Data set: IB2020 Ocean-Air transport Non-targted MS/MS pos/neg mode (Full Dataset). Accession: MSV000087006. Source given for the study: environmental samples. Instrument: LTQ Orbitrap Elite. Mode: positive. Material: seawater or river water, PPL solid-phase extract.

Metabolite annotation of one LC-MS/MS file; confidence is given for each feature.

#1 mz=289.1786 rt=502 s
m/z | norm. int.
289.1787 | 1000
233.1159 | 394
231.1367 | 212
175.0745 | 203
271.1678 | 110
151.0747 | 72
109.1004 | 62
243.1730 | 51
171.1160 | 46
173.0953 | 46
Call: The ion is C18H25O3+. (p = 1.00).
Fragment ions: 109.1004 = C8H13+ | 151.0747 = C9H11O2+ | 171.1160 = C13H15+ | 173.0953 = C12H13O+ | 175.0745 = C11H11O2+ | 231.1367 = C15H19O2+ | 233.1159 = C14H17O3+ | 243.1730 = C17H23O+ | 271.1678 = C18H23O2+ | 289.1787 = C18H25O3+ (precursor)

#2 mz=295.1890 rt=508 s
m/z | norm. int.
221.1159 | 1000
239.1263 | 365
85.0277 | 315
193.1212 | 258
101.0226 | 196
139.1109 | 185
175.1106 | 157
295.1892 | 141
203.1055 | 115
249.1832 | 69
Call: Likely formula C17H26O4 ([M+H]+, ion C17H27O4+). (p = 0.87).
Fragment ions: 85.0277 = C4H5O2+ | 101.0226 = C4H5O3+ | 139.1109 = C9H15O+ | 175.1106 = C12H15O+ | 193.1212 = C12H17O2+ | 221.1159 = C13H17O3+ | 239.1263 = C13H19O4+ | 249.1832 = C16H25O2+ | 295.1892 = C17H27O4+ (precursor)

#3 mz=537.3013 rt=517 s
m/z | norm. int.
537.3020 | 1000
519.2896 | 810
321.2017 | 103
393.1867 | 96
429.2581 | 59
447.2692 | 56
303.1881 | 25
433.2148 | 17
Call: Likely formula C27H46O9 ([M+Na]+, ion C27H46NaO9+). (p = 0.97).
Fragment ions: 321.2017 = C17H30NaO4+ | 393.1867 = C19H30NaO7+ | 429.2581 = C24H38NaO5+ | 447.2692 = C24H40NaO6+ | 519.2896 = C27H44NaO8+ | 537.3020 = C27H46NaO9+ (precursor)

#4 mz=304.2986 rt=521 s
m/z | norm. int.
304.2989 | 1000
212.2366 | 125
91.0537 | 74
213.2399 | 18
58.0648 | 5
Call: Benzododecinium, CCCCCCCCCCCC[N+](C)(C)Cc1ccccc1 or a close isomer (C21H38N, [M]+). (p = 0.97).
Ranked candidates for C21H38N [M]+: Benzododecinium, CCCCCCCCCCCC[N+](C)(C)Cc1ccccc1: 0.97 | other: 0.03
Fragment ions: 58.0648 = C3H8N+ | 91.0537 = C7H7+ | 212.2366 = C14H30N+ | 304.2989 = C21H38N+ (precursor)

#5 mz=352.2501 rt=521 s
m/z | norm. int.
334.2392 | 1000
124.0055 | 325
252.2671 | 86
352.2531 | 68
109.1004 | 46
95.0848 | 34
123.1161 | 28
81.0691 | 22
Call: Likely formula C17H37NO4S ([M+H]+, ion C17H38NO4S+). Class: Organic sulfonic acids and derivatives. (p = 0.99).
Ranked candidates for C17H37NO4S [M+H]+: Capnine, CC(C)CCCCCCCCCCCC(O)C(N)CS(=O)(=O)O: 0.30 | CCCCCCCCCCCCCCC(O)C(N)CS(=O)(=O)O (in silico): 0.08 | other: 0.62
Fragment ions: 109.1004 = C8H13+ | 124.0055 = C2H6NO3S+ | 252.2671 = C17H34N+ | 334.2392 = C17H36NO3S+ | 352.2531 = C17H38NO4S+ (precursor)

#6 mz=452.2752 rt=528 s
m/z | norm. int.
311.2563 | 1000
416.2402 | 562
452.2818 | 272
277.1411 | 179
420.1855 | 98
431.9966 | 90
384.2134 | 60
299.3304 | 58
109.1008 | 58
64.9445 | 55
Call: [M+H]+ of LPE 16:1, C21H42NO7P (rule-based lipid annotation).
Fragment ions: 109.1008 = C8H13+ | 311.2563 = C19H35O3+ | 384.2134 = C16H35NO7P+

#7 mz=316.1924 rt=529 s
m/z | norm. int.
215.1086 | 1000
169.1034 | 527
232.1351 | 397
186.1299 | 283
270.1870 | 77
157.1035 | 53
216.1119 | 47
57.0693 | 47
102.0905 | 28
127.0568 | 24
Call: Likely formula C16H29NO3S ([M+H]+, ion C16H30NO3S+). (p = 0.93).
Fragment ions: 57.0693 = C4H9+ | 157.1035 = C9H17S+ | 169.1034 = C10H17S+ | 186.1299 = C10H20NS+ | 215.1086 = C11H19O2S+ | 232.1351 = C11H22NO2S+ | 270.1870 = C15H28NOS+

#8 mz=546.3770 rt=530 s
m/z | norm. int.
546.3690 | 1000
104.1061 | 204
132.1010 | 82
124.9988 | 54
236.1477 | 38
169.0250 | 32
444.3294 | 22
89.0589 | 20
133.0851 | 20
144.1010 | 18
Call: Level 3: LDGTS 22:6 | C32H51NO6 | [M+H]+.
Fragment ions: 132.1010 = C6H14NO2+ | 144.1010 = C7H14NO2+ | 236.1477 = C10H22NO5+ | 444.3294 = C24H46NO6+

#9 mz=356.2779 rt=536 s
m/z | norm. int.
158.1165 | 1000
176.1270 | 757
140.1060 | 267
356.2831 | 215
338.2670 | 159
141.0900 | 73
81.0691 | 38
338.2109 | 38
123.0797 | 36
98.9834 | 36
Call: The ion is C20H38NO4+. (p = 1.00).
Fragment ions: 140.1060 = C8H14NO+ | 141.0900 = C8H13O2+ | 158.1165 = C8H16NO2+ | 176.1270 = C8H18NO3+ | 338.2670 = C20H36NO3+

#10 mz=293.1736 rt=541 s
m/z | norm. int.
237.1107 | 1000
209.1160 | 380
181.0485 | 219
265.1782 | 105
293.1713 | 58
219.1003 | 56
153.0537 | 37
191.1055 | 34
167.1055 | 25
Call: Likely formula C17H24O4 ([M+H]+, ion C17H25O4+). (p = 0.82).
Fragment ions: 181.0485 = C9H9O4+ | 209.1160 = C12H17O3+ | 219.1003 = C13H15O3+ | 237.1107 = C13H17O4+ | 265.1782 = C16H25O3+ | 293.1713 = C17H25O4+ (precursor)

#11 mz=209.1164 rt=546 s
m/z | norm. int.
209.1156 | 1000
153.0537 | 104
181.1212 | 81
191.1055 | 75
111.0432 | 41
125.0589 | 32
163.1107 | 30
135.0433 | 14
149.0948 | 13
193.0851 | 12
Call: The ion is C12H17O3+. (p = 0.99).
Fragment ions: 111.0432 = C6H7O2+ | 125.0589 = C7H9O2+ | 135.0433 = C8H7O2+ | 149.0948 = C10H13O+ | 153.0537 = C8H9O3+ | 163.1107 = C11H15O+ | 181.1212 = C11H17O2+ | 191.1055 = C12H15O2+ | 193.0851 = C11H13O3+ | 209.1156 = C12H17O3+ (precursor)

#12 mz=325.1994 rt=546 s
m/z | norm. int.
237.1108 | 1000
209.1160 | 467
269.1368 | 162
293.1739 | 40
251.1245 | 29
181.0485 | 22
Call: Ion formula probably C18H29O5+. (p = 0.84).
Fragment ions: 209.1160 = C12H17O3+ | 237.1108 = C13H17O4+ | 269.1368 = C14H21O5+

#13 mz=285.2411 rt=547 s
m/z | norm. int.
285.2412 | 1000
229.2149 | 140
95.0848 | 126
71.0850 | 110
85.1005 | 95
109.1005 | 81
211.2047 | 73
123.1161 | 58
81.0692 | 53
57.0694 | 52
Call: The ion is C17H33O3+. (p = 1.00).
Fragment ions: 57.0694 = C4H9+ | 71.0850 = C5H11+ | 81.0692 = C6H9+ | 85.1005 = C6H13+ | 95.0848 = C7H11+ | 109.1005 = C8H13+ | 123.1161 = C9H15+ | 211.2047 = C14H27O+ | 229.2149 = C14H29O2+ | 285.2412 = C17H33O3+ (precursor)

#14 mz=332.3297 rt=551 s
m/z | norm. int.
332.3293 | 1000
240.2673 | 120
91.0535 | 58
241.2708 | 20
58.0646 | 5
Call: Benzyl-dimethyl-tetradecylammonium, CCCCCCCCCCCCCC[N+](C)(C)Cc1ccccc1 or a close isomer (C23H42N, [M]+). Class: Benzene and substituted derivatives. (p = 0.97).
Ranked candidates for C23H42N [M]+: Benzyl-dimethyl-tetradecylammonium, CCCCCCCCCCCCCC[N+](C)(C)Cc1ccccc1: 0.97 | other: 0.03
Fragment ions: 58.0646 = C3H8N+ | 91.0535 = C7H7+ | 240.2673 = C16H34N+ | 332.3293 = C23H42N+ (precursor)

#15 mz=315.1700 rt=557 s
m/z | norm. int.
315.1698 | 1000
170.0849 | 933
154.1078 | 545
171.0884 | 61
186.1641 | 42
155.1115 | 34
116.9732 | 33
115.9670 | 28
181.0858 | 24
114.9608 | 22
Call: Unknown.

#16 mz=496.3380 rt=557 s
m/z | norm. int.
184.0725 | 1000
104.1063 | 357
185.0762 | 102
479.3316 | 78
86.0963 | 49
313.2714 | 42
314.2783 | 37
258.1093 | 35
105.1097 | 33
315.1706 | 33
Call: LPC 16:0, C24H50NO7P, [M+H]+; lysophosphatidylcholine by its class-specific fragments.
Fragment ions: 86.0963 = C5H12N+ | 104.1063 = C5H14NO+ | 184.0725 = C5H15NO4P+ | 313.2714 = C19H37O3+

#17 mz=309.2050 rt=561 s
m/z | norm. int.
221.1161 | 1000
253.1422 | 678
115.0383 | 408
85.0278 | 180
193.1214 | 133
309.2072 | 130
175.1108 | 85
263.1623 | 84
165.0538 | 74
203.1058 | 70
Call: The ion is C18H29O4+. (p = 0.99).
Fragment ions: 85.0278 = C4H5O2+ | 115.0383 = C5H7O3+ | 165.0538 = C9H9O3+ | 175.1108 = C12H15O+ | 193.1214 = C12H17O2+ | 221.1161 = C13H17O3+ | 253.1422 = C14H21O4+ | 263.1623 = C16H23O3+ | 309.2072 = C18H29O4+ (precursor)

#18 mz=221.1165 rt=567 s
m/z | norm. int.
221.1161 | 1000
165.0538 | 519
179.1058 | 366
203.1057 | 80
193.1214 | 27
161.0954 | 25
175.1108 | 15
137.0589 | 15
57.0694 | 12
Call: The ion is C13H17O3+. (p = 1.00).
Fragment ions: 161.0954 = C11H13O+ | 165.0538 = C9H9O3+ | 179.1058 = C11H15O2+ | 193.1214 = C12H17O2+ | 203.1057 = C13H15O2+ | 221.1161 = C13H17O3+ (precursor)

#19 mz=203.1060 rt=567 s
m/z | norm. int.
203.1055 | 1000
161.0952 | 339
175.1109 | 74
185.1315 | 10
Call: The ion is C13H15O2+. (p = 1.00).
Fragment ions: 161.0952 = C11H13O+ | 175.1109 = C12H15O+ | 203.1055 = C13H15O2+ (precursor)

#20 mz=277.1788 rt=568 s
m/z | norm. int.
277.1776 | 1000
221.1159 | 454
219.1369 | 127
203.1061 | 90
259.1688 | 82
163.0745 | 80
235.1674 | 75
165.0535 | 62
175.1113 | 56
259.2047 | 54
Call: The ion is C17H25O3+. (p = 0.99).
Fragment ions: 163.0745 = C10H11O2+ | 165.0535 = C9H9O3+ | 175.1113 = C12H15O+ | 203.1061 = C13H15O2+ | 219.1369 = C14H19O2+ | 221.1159 = C13H17O3+ | 235.1674 = C15H23O2+ | 277.1776 = C17H25O3+ (precursor)

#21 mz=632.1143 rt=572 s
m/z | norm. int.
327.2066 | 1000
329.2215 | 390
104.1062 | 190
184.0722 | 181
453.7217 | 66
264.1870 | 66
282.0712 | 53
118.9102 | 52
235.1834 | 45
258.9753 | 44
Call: Unassigned.

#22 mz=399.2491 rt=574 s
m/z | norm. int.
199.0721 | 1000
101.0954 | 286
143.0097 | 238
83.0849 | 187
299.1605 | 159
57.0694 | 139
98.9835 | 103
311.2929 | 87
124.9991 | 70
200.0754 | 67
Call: Putatively Tri(butoxyethyl)phosphate (C18H39O7P, [M+H]+): CCCCOCCOP(=O)(OCCOCCCC)OCCOCCCC.
Fragment ions: 57.0694 = C4H9+ | 83.0849 = C6H11+ | 98.9835 = H4O4P+ | 101.0954 = C6H13O+ | 124.9991 = C2H6O4P+ | 143.0097 = C2H8O5P+ | 199.0721 = C6H16O5P+ | 299.1605 = C12H28O6P+

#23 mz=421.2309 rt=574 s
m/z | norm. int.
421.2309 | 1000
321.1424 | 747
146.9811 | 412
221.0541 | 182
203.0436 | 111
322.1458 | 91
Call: Likely formula C18H39O7P ([M+Na]+, ion C18H39NaO7P+). (p = 1.00).
Ranked candidates for C18H39O7P [M+Na]+: Tri(butoxyethyl)phosphate, CCCCOCCOP(=O)(OCCOCCCC)OCCOCCCC: 0.17 | other: 0.83
Fragment ions: 146.9811 = C2H5NaO4P+ | 203.0436 = C6H13NaO4P+ | 221.0541 = C6H15NaO5P+ | 321.1424 = C12H27NaO6P+ | 421.2309 = C18H39NaO7P+ (precursor)

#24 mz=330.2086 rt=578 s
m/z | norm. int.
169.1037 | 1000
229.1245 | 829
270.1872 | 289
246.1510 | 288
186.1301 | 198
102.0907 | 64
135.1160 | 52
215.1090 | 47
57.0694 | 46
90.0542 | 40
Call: Likely formula C17H31NO3S ([M+H]+, ion C17H32NO3S+). Class: Carboxylic acids and derivatives. (p = 0.92).
Fragment ions: 57.0694 = C4H9+ | 90.0542 = C3H8NO2+ | 102.0907 = C5H12NO+ | 135.1160 = C10H15+ | 169.1037 = C10H17S+ | 186.1301 = C10H20NS+ | 215.1090 = C11H19O2S+ | 229.1245 = C12H21O2S+ | 246.1510 = C12H24NO2S+ | 270.1872 = C15H28NOS+

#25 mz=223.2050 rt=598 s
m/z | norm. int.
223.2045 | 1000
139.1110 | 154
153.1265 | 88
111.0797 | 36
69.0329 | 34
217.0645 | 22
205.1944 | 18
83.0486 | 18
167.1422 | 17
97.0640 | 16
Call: Likely formula C15H26O ([M+H]+, ion C15H27O+). (p = 0.99).
Fragment ions: 69.0329 = C4H5O+ | 83.0486 = C5H7O+ | 97.0640 = C6H9O+ | 111.0797 = C7H11O+ | 139.1110 = C9H15O+ | 153.1265 = C10H17O+ | 167.1422 = C11H19O+ | 205.1944 = C15H25+ | 223.2045 = C15H27O+ (precursor)

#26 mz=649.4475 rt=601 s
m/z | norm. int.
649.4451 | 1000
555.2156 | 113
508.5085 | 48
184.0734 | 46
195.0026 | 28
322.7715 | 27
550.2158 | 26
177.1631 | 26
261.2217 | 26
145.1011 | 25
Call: Unassigned.

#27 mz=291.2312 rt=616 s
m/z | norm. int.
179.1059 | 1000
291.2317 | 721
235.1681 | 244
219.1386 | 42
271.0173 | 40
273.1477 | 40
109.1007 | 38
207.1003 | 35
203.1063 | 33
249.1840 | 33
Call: The ion is C19H31O2+. (p = 1.00).
Fragment ions: 179.1059 = C11H15O2+ | 235.1681 = C15H23O2+ | 291.2317 = C19H31O2+ (precursor)

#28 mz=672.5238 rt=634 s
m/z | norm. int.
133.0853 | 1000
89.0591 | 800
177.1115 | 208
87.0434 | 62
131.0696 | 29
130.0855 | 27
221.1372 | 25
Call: Likely formula C34H70O11 ([M+NH4]+, ion C34H74NO11+). Class: Organooxygen compounds. (p = 0.90).
Ranked candidates for C34H70O11 [M+NH4]+: CCCCCCCCCCCCCCOCCOCCOCCOCCOCCOCCOCCOCCOCCOCCO: 0.28 | CCCCCCCCCCCCC(C)OCCOCCOCCOCCOCCOCCOCCOCCOCCOCCO (in silico): 0.05 | other: 0.67
Fragment ions: 87.0434 = C4H7O2+ | 89.0591 = C4H9O2+ | 133.0853 = C6H13O3+ | 177.1115 = C8H17O4+

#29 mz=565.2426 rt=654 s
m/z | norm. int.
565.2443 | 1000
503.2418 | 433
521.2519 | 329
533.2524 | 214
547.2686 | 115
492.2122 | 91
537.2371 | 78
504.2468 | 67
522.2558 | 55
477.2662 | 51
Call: No annotation.

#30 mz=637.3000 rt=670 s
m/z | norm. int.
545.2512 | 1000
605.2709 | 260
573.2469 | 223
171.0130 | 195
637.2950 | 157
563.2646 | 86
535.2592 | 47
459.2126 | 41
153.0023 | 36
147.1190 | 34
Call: Likely formula C37H40N4O6 ([M+H]+, ion C37H41N4O6+). Class: Tetrapyrroles and derivatives. (p = 0.96).
Ranked candidates for C37H40N4O6 [M+H]+: C=Cc1c(C)c2cc3nc(c(CC(=O)OC)c4nc(cc5[nH]c(cc1[nH]2)c(C)c5CC)C(C)=C4C(=O)OC)C(=CCC(=O)OC)C3C: 0.30 | C=Cc1c2[nH]c(c1C)C=C1NC(=C3c4[nH]c(c(C)c4C(=O)C3C(=O)OC)C=c3[nH]c(c(C=O)c3CC)=C2)C(CCC(=O)OCC)C1C: 0.04 | C=Cc1cc2cc3[nH]c(cc4nc(cc5nc(cc1[nH]2)C(C)=C5CCC(=O)OC)C(CCC(=O)OC)=C4C)c(C)c3CCC(=O)OC: 0.03 | C=Cc1c(C)c2cc3nc(c(CCC(=O)OC)c4nc(cc5[nH]c(cc1[nH]2)c(C)c5CC)C(C)=C4C(=O)OC)C(CCC(=O)O)=C3C: 0.03 | other: 0.60
Fragment ions: 171.0130 = C4H3N4O4+ | 545.2512 = C34H33N4O3+ | 573.2469 = C35H33N4O4+ | 605.2709 = C36H37N4O5+ | 637.2950 = C37H41N4O6+ (precursor)

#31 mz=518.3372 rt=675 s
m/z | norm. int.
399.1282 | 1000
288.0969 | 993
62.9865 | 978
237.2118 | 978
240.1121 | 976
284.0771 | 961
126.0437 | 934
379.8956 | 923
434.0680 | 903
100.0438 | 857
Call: Not annotated.

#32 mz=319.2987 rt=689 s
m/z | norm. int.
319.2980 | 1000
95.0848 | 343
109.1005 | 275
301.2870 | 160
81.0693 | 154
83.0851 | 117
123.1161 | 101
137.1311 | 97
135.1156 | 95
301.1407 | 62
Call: The ion is C22H39O+. (p = 1.00).
Fragment ions: 81.0693 = C6H9+ | 83.0851 = C6H11+ | 95.0848 = C7H11+ | 109.1005 = C8H13+ | 123.1161 = C9H15+ | 135.1156 = C10H15+ | 137.1311 = C10H17+ | 301.2870 = C22H37+ | 319.2980 = C22H39O+ (precursor)

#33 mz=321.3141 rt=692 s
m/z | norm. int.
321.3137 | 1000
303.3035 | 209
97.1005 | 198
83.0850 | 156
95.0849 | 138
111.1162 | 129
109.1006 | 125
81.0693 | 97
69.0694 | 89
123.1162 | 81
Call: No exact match. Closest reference: FA 18:1 ([M+H-H2O]+ 265.2526), shifted by +56.0626 (+C4H8). That gives C22H41O+. Most simply C4H8 more (longer chain), position undetermined. Treat the relationship as a lead only.
Fragment ions: 69.0694 = C5H9+ | 81.0693 = C6H9+ | 83.0850 = C6H11+ | 95.0849 = C7H11+ | 97.1005 = C7H13+ | 109.1006 = C8H13+ | 111.1162 = C8H15+ | 123.1162 = C9H15+ | 303.3035 = C22H39+ | 321.3137 = C22H41O+ (precursor)

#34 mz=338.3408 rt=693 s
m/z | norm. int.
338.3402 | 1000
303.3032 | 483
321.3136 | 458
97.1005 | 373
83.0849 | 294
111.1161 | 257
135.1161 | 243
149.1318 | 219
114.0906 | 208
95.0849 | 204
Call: FA 22:1 amide, C22H43NO, [M+H]+ (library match).
Fragment ions: 83.0849 = C6H11+ | 95.0849 = C7H11+ | 97.1005 = C7H13+ | 111.1161 = C8H15+ | 114.0906 = C6H12NO+ | 135.1161 = C10H15+ | 149.1318 = C11H17+ | 303.3032 = C22H39+ | 321.3136 = C22H41O+ | 338.3402 = C22H44NO+ (precursor)

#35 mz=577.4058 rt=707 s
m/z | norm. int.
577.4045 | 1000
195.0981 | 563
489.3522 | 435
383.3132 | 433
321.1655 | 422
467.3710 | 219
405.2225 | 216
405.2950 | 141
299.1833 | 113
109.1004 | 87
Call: Likely formula C32H58O7 ([M+Na]+, ion C32H58NaO7+). Class: Glycerolipids. (p = 0.98).
Fragment ions: 109.1004 = C8H13+ | 195.0981 = C9H16NaO3+ | 299.1833 = C16H27O5+ | 321.1655 = C16H26NaO5+ | 383.3132 = C23H43O4+ | 405.2225 = C21H34NaO6+ | 405.2950 = C23H42NaO4+ | 467.3710 = C28H51O5+ | 489.3522 = C28H50NaO5+ | 577.4045 = C32H58NaO7+ (precursor)

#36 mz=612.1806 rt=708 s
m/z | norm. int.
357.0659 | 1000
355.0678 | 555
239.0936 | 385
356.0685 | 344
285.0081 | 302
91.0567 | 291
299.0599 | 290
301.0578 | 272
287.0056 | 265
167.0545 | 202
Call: No annotation.

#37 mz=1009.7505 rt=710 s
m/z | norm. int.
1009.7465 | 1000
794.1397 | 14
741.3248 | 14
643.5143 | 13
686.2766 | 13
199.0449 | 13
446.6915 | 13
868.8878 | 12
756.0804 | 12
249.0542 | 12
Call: Not annotated.

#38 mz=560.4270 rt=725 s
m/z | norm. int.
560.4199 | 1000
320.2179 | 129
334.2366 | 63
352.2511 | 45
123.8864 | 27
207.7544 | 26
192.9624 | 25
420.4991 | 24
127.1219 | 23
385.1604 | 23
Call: Not annotated.
